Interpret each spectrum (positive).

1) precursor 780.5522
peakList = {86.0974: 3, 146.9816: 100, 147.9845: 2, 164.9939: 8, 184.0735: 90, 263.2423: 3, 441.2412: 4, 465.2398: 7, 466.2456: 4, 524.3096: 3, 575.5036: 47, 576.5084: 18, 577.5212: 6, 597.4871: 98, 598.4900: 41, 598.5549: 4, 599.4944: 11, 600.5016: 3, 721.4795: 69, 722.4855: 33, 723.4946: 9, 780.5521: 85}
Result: Composition C42H80NNaO8P+; not identified further. Likely class: Glycerophospholipids. RT = 511 s

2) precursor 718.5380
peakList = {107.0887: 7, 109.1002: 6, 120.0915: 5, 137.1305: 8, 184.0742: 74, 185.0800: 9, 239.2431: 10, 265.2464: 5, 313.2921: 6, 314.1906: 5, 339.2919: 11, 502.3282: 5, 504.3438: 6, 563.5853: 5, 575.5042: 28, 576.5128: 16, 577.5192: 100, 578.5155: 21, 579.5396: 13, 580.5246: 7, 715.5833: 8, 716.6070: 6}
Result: Composition C39H77NO8P+; not identified further. Likely class: Glycerophospholipids. RT = 549 s

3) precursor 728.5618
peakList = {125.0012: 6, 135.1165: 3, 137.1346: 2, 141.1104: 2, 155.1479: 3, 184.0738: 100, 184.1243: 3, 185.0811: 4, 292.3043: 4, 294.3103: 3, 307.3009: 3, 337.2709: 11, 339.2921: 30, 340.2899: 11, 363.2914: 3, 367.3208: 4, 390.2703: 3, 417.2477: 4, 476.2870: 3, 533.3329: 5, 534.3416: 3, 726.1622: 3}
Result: Composition C41H79NO7P+; not identified further. Likely class: Glycerophospholipids. RT = 576 s

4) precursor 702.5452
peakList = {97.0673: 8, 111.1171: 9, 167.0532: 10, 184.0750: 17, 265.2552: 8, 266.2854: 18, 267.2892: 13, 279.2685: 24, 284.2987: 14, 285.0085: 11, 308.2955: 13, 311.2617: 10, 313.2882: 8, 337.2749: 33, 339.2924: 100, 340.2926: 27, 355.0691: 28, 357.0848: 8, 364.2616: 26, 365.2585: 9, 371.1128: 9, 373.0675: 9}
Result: Composition C39H77NO7P+; not identified further. Likely class: Glycerophospholipids. RT = 588 s

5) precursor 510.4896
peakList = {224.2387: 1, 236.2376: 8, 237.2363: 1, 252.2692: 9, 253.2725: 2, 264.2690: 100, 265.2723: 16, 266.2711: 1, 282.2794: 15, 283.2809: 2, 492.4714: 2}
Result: Head-group and chain ions give ceramide: Cer 18:1;O2/14:0, C32H63NO3, [M+H]+. RT = 612 s

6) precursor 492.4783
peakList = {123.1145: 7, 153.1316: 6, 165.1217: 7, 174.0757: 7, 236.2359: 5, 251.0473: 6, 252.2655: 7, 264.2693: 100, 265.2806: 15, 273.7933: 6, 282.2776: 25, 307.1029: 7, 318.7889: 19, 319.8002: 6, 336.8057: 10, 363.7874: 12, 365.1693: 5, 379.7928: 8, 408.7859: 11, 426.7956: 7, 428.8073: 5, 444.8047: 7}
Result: Cer 18:1;O2/14:0, C32H63NO3, [M+H-H2O]+; ceramide by its class-specific fragments. RT = 612 s

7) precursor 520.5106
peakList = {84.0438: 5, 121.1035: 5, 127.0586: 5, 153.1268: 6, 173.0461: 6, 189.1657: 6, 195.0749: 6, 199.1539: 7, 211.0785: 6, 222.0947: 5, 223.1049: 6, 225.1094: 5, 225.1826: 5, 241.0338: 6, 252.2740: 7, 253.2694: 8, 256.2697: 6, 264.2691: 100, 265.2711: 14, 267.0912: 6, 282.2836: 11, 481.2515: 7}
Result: [M+H-H2O]+ of Cer 18:1;O2/16:0, C34H67NO3 (rule-based lipid annotation). RT = 645 s

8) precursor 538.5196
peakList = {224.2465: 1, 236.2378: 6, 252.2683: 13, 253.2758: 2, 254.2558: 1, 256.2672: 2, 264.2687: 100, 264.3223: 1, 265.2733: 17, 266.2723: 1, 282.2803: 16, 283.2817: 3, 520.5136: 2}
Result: Level 3: Cer 18:1;O2/16:0 | C34H67NO3 | [M+H]+. RT = 646 s

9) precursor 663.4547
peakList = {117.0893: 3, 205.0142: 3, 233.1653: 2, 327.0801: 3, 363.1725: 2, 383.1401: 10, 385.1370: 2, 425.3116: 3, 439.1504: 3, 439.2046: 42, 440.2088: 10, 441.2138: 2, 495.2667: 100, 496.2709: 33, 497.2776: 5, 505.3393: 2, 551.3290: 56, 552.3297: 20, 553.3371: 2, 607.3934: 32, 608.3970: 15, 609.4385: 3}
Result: [M+H]+, C42H63O4P, C(C)(C)(C)c1cc(C(C)(C)C)ccc1OP(=O)(Oc1ccc(C(C)(C)C)cc1C(C)(C)C)Oc1ccc(C(C)(C)C)cc1C(C)(C)C, Tris(2,4-di-tert-butylphenyl)phosphate [level 2]. Class: Organic acids and derivatives / Organic phosphoric acids and derivatives. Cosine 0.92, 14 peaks. RT = 672 s

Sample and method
Organism: Homo sapiens
MS platform: maXis
Clinical group: healthy
Extract: methanol-water (4:1)
Method: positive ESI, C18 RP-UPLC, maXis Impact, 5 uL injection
Material: breast milk
Tags: breast milk, GNPS, SEED CMI
